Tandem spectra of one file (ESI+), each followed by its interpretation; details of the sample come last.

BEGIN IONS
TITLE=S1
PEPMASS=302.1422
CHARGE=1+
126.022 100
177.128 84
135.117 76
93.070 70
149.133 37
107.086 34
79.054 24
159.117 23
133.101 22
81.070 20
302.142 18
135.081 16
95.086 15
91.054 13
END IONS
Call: Level 3: related to FA 18:3 amide of taurine, with -C6H12 (-84.0939 Da). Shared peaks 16, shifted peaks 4. That gives C14H23NO4S ([M+H]+). The scaffold is a hypothesis. Eluted at 435 s.
Peak formulas, by exact mass: m/z 302.142 C14H24NO4S+ precursor; m/z 177.128 C12H17O+; m/z 159.117 C12H15+; m/z 149.133 C11H17+; m/z 135.117 C10H15+; m/z 133.101 C10H13+; m/z 126.022 C2H8NO3S+; m/z 107.086 C8H11+; m/z 95.086 C7H11+; m/z 93.070 C7H9+; m/z 81.070 C6H9+; m/z 79.054 C6H7+

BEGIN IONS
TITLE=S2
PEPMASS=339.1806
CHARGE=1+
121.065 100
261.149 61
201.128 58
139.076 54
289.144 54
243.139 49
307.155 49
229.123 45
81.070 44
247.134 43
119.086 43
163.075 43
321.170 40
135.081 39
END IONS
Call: Composition C18H27O6+; not identified further. Confidence 1.00. Eluted at 476 s.
Peak formulas, by exact mass: m/z 321.170 C18H25O5+; m/z 307.155 C17H23O5+; m/z 289.144 C17H21O4+; m/z 261.149 C16H21O3+; m/z 247.134 C15H19O3+; m/z 243.139 C16H19O2+; m/z 229.123 C15H17O2+; m/z 201.128 C14H17O+; m/z 163.075 C10H11O2+; m/z 139.076 C8H11O2+; m/z 135.081 C9H11O+; m/z 121.065 C8H9O+; m/z 119.086 C9H11+; m/z 81.070 C6H9+

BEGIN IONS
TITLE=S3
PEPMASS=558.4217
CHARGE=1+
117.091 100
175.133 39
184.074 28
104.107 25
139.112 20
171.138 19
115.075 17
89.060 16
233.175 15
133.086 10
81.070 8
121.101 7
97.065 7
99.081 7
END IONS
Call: Composition C27H60NO10+; not identified further. Confidence 0.99. Eluted at 500 s.
Peak formulas, by exact mass: m/z 233.175 C12H25O4+; m/z 184.074 C9H12O4+•; m/z 175.133 C9H19O3+; m/z 171.138 C10H19O2+; m/z 139.112 C9H15O+; m/z 133.086 C6H13O3+; m/z 121.101 C9H13+; m/z 117.091 C6H13O2+; m/z 115.075 C6H11O2+; m/z 99.081 C6H11O+; m/z 97.065 C6H9O+; m/z 89.060 C4H9O2+; m/z 81.070 C6H9+

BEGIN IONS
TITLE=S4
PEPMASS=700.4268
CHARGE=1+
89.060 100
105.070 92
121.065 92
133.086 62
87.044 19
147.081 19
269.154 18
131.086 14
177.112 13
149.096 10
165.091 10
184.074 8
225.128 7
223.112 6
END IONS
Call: Ion C36H62NO12+, likely [M+NH4]+ of C36H58O12; structure open. Confidence 0.96. Eluted at 572 s.
Peak formulas, by exact mass: m/z 269.154 C18H21O2+; m/z 225.128 C16H17O+; m/z 223.112 C16H15O+; m/z 177.112 C8H17O4+; m/z 165.091 C10H13O2+; m/z 149.096 C10H13O+; m/z 147.081 C10H11O+; m/z 133.086 C6H13O3+; m/z 131.086 C10H11+; m/z 121.065 C8H9O+; m/z 105.070 C8H9+; m/z 89.060 C4H9O2+; m/z 87.044 C4H7O2+

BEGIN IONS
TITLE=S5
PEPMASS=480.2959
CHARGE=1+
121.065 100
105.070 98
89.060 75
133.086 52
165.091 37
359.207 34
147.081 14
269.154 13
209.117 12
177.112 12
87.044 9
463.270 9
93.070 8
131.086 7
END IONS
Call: Composition C26H42NO7+; not identified further. Confidence 0.93. Eluted at 572 s.
Peak formulas, by exact mass: m/z 463.270 C26H39O7+; m/z 359.207 C18H31O7+; m/z 209.117 C12H17O3+; m/z 165.091 C10H13O2+; m/z 147.081 C10H11O+; m/z 131.086 C10H11+; m/z 121.065 C8H9O+; m/z 105.070 C8H9+; m/z 93.070 C7H9+; m/z 87.044 C4H7O2+

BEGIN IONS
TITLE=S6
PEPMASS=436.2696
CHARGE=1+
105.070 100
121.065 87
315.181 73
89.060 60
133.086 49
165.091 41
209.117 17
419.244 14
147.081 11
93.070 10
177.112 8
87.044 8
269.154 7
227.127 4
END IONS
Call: Ion C24H38NO6+, likely [M+NH4]+ of C24H34O6; structure open. Confidence 0.87. Eluted at 573 s.
Possible structures for C24H34O6 [M+NH4]+ (probability): CC(c1ccccc1)c1ccc(OCCOCCOCCOCCOCCO)cc1 (in silico): 0.10; something else: 0.90
Peak formulas, by exact mass: m/z 419.244 C24H35O6+; m/z 315.181 C16H27O6+; m/z 227.127 C12H19O4+; m/z 209.117 C12H17O3+; m/z 165.091 C10H13O2+; m/z 147.081 C10H11O+; m/z 121.065 C8H9O+; m/z 105.070 C8H9+; m/z 93.070 C7H9+; m/z 87.044 C4H7O2+

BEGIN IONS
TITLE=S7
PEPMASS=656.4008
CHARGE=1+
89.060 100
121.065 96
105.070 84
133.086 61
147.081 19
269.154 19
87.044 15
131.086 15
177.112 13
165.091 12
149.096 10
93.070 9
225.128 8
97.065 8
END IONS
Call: Ion C34H58NO11+, likely [M+NH4]+ of C34H54O11; structure open. Confidence 0.96. Eluted at 573 s.
Possible structures for C34H54O11 [M+NH4]+ (probability): CC(c1ccccc1)c1ccc(OCCOCCOCCOCCOCCOCCOCCOCCOCCOCCO)cc1 (in silico): 0.08; CC(c1ccccc1)c1ccccc1OCCOCCOCCOCCOCCOCCOCCOCCOCCOCCO (in silico): 0.03; something else: 0.89
Peak formulas, by exact mass: m/z 269.154 C18H21O2+; m/z 225.128 C16H17O+; m/z 177.112 C8H17O4+; m/z 165.091 C10H13O2+; m/z 149.096 C10H13O+; m/z 147.081 C10H11O+; m/z 133.086 C6H13O3+; m/z 131.086 C10H11+; m/z 121.065 C8H9O+; m/z 105.070 C8H9+; m/z 97.065 C6H9O+; m/z 93.070 C7H9+; m/z 89.060 C4H9O2+; m/z 87.044 C4H7O2+

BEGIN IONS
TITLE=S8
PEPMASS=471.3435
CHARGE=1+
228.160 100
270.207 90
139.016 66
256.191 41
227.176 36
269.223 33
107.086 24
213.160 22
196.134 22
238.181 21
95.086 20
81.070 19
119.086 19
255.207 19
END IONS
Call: Ion C25H47N2O6+, likely [M+H]+ of C25H46N2O6; structure open. Confidence 0.98. Eluted at 577 s.
Peak formulas, by exact mass: m/z 270.207 C15H28NO3+; m/z 269.223 C15H29N2O2+; m/z 256.191 C14H26NO3+; m/z 255.207 C14H27N2O2+; m/z 238.181 C14H24NO2+; m/z 228.160 C12H22NO3+; m/z 227.176 C12H23N2O2+; m/z 213.160 C11H21N2O2+; m/z 196.134 C11H18NO2+; m/z 119.086 C9H11+; m/z 107.086 C8H11+; m/z 95.086 C7H11+; m/z 81.070 C6H9+

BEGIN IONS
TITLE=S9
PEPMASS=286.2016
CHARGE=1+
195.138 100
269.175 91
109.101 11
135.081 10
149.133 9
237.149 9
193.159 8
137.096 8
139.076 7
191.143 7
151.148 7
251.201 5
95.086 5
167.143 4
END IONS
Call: Composition C15H28NO4+; not identified further. Confidence 1.00. Eluted at 584 s.
Peak formulas, by exact mass: m/z 269.175 C15H25O4+; m/z 237.149 C14H21O3+; m/z 195.138 C12H19O2+; m/z 193.159 C13H21O+; m/z 191.143 C13H19O+; m/z 151.148 C11H19+; m/z 149.133 C11H17+; m/z 139.076 C8H11O2+; m/z 137.096 C9H13O+; m/z 135.081 C9H11O+; m/z 109.101 C8H13+; m/z 95.086 C7H11+

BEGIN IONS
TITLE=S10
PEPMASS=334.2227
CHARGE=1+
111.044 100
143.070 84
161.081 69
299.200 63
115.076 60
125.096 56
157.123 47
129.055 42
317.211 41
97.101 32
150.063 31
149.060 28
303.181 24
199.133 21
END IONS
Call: Ion C16H32NO6+, likely [M+NH4]+ of C16H28O6; structure open. Confidence 0.96. Eluted at 590 s.
Peak formulas, by exact mass: m/z 303.181 C15H27O6+; m/z 199.133 C11H19O3+; m/z 161.081 C7H13O4+; m/z 157.123 C9H17O2+; m/z 149.060 C9H9O2+; m/z 143.070 C7H11O3+; m/z 129.055 C6H9O3+; m/z 125.096 C8H13O+; m/z 115.076 C6H11O2+; m/z 111.044 C6H7O2+; m/z 97.101 C7H13+

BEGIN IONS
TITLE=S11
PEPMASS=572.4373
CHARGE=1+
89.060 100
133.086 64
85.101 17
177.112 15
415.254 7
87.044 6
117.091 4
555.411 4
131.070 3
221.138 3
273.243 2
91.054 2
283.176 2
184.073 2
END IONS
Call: Level 3: related to the [M+NH4]+ ion of Polidocanol, CCCCCCCCCCCCOCCOCCOCCOCCOCCOCCOCCOCCOCCO, with -C2H4 (-28.0313 Da). (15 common, 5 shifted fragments) So [M+NH4]+ of C28H58O10. Likely change: C2H4 fewer (chain two carbons shorter). The scaffold is a hypothesis. Eluted at 610 s.
Peak formulas, by exact mass: m/z 555.411 C28H59O10+; m/z 415.254 C18H39O10+; m/z 283.176 C12H27O7+; m/z 273.243 C16H33O3+; m/z 221.138 C10H21O5+; m/z 177.112 C8H17O4+; m/z 133.086 C6H13O3+; m/z 131.070 C6H11O3+; m/z 117.091 C6H13O2+; m/z 89.060 C4H9O2+; m/z 87.044 C4H7O2+; m/z 85.101 C6H13+

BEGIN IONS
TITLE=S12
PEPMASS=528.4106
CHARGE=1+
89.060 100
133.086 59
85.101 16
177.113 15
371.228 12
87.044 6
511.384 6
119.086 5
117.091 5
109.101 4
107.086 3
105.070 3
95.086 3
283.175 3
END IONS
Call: Ion C26H58NO9+, likely [M+NH4]+ of C26H54O9; structure open. Class: Organooxygen compounds. Confidence 0.98. Eluted at 611 s.
Possible structures for C26H54O9 [M+NH4]+ (probability): CCCCCCCCCCOCCOCCOCCOCCOCCOCCOCCOCCO: 0.46; CC(C)CCCCCCCOCCOCCOCCOCCOCCOCCOCCOCCO: 0.05; something else: 0.49
Peak formulas, by exact mass: m/z 511.384 C26H55O9+; m/z 371.228 C16H35O9+; m/z 177.113 C8H17O4+; m/z 133.086 C6H13O3+; m/z 119.086 C9H11+; m/z 117.091 C6H13O2+; m/z 89.060 C4H9O2+; m/z 87.044 C4H7O2+; m/z 85.101 C6H13+

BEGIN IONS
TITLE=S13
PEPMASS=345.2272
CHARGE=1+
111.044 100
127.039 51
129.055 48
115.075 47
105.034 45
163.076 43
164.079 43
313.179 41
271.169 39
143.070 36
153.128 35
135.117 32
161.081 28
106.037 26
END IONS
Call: Ion C18H33O6+, likely [M+H]+ of C18H32O6; structure open. Confidence 0.96. Eluted at 620 s.
Peak formulas, by exact mass: m/z 163.076 C10H11O2+; m/z 161.081 C7H13O4+; m/z 153.128 C10H17O+; m/z 143.070 C7H11O3+; m/z 135.117 C10H15+; m/z 129.055 C6H9O3+; m/z 127.039 C6H7O3+; m/z 115.075 C6H11O2+; m/z 111.044 C6H7O2+; m/z 105.034 C7H5O+

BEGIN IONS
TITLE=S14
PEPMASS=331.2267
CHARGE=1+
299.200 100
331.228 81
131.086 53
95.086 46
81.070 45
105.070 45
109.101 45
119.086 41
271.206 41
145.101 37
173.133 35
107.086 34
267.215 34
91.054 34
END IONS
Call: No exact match. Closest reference: a known compound, CC1(C(=O)O)CCCC2(C)C1CCC13CC(CCC21)C1(CO)OC31 ([M+H-H2O]+ 317.2111), shifted by +14.0157 (+CH2). 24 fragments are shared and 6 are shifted. Ion formula C21H31O3+. Treat the relationship as a lead only. Eluted at 637 s.
Peak formulas, by exact mass: m/z 331.228 C21H31O3+ precursor; m/z 299.200 C20H27O2+; m/z 271.206 C19H27O+; m/z 173.133 C13H17+; m/z 145.101 C11H13+; m/z 131.086 C10H11+; m/z 119.086 C9H11+; m/z 109.101 C8H13+; m/z 107.086 C8H11+; m/z 105.070 C8H9+; m/z 95.086 C7H11+; m/z 91.054 C7H7+; m/z 81.070 C6H9+

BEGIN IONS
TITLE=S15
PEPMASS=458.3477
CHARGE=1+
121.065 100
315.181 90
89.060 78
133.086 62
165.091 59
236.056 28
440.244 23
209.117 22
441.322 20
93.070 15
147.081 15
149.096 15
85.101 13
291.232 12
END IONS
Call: Composition C25H48NO6+; not identified further. Confidence 1.00. Eluted at 639 s.
Peak formulas, by exact mass: m/z 441.322 C25H45O6+; m/z 315.181 C16H27O6+; m/z 209.117 C12H17O3+; m/z 165.091 C10H13O2+; m/z 149.096 C10H13O+; m/z 147.081 C10H11O+; m/z 121.065 C8H9O+; m/z 93.070 C7H9+; m/z 85.101 C6H13+

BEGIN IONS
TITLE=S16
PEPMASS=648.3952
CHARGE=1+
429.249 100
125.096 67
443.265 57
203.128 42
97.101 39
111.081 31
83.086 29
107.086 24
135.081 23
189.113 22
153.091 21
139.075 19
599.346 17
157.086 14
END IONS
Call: Ion C32H58NO12+, likely [M+NH4]+ of C32H54O12; structure open. Confidence 0.99. Eluted at 642 s.
Peak formulas, by exact mass: m/z 443.265 C23H39O8+; m/z 429.249 C22H37O8+; m/z 203.128 C10H19O4+; m/z 189.113 C9H17O4+; m/z 157.086 C8H13O3+; m/z 153.091 C9H13O2+; m/z 139.075 C8H11O2+; m/z 135.081 C9H11O+; m/z 125.096 C8H13O+; m/z 111.081 C7H11O+; m/z 107.086 C8H11+; m/z 97.101 C7H13+; m/z 83.086 C6H11+

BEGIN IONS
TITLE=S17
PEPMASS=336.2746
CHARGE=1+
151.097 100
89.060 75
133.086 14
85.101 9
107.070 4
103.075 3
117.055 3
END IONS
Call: Composition C17H38NO5+; not identified further. Confidence 0.99. Eluted at 644 s.
Peak formulas, by exact mass: m/z 151.097 C6H15O4+; m/z 107.070 C4H11O3+; m/z 85.101 C6H13+

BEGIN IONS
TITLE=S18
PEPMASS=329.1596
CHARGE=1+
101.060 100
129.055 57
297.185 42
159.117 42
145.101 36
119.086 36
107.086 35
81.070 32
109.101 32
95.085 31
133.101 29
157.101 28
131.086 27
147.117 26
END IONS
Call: Composition C16H25O7+; not identified further. Confidence 0.97. Eluted at 644 s.
Peak formulas, by exact mass: m/z 159.117 C12H15+; m/z 157.101 C12H13+; m/z 147.117 C11H15+; m/z 145.101 C11H13+; m/z 133.101 C10H13+; m/z 131.086 C10H11+; m/z 129.055 C6H9O3+; m/z 119.086 C9H11+; m/z 109.101 C8H13+; m/z 107.086 C8H11+; m/z 101.060 C5H9O2+; m/z 95.085 C7H11+; m/z 81.070 C6H9+

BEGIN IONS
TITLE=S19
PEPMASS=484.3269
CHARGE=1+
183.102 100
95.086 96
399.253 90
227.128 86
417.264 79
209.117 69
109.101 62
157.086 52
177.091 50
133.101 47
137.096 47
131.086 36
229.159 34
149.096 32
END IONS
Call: Composition C26H46NO7+; not identified further. Confidence 1.00. Eluted at 648 s.
Peak formulas, by exact mass: m/z 417.264 C25H37O5+; m/z 399.253 C25H35O4+; m/z 229.159 C16H21O+; m/z 227.128 C12H19O4+; m/z 209.117 C12H17O3+; m/z 183.102 C10H15O3+; m/z 177.091 C11H13O2+; m/z 157.086 C8H13O3+; m/z 149.096 C10H13O+; m/z 137.096 C9H13O+; m/z 133.101 C10H13+; m/z 131.086 C10H11+; m/z 109.101 C8H13+; m/z 95.086 C7H11+

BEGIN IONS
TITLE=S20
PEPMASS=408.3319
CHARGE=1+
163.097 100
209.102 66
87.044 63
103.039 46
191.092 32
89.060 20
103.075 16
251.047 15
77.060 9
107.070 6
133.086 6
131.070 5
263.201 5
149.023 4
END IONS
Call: Ion C21H46NO6+, likely [M+NH4]+ of C21H42O6; structure open. Confidence 0.90. Eluted at 650 s.
Possible structures for C21H42O6 [M+NH4]+ (probability): 2-[2-[2-(2-tridecoxyethoxy)ethoxy]ethoxy]acetic acid, CCCCCCCCCCCCCOCCOCCOCCOCC(=O)O: 0.30; something else: 0.70
Peak formulas, by exact mass: m/z 209.102 C8H17O6+; m/z 191.092 C8H15O5+; m/z 163.097 C7H15O4+; m/z 131.070 C6H11O3+; m/z 107.070 C4H11O3+; m/z 103.075 C5H11O2+; m/z 103.039 C4H7O3+; m/z 87.044 C4H7O2+; m/z 77.060 C3H9O2+

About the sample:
Source given for the study: Ocean Environmental Samples
Mass spectrometer: Q Exactive
Method: Q Exactive
Data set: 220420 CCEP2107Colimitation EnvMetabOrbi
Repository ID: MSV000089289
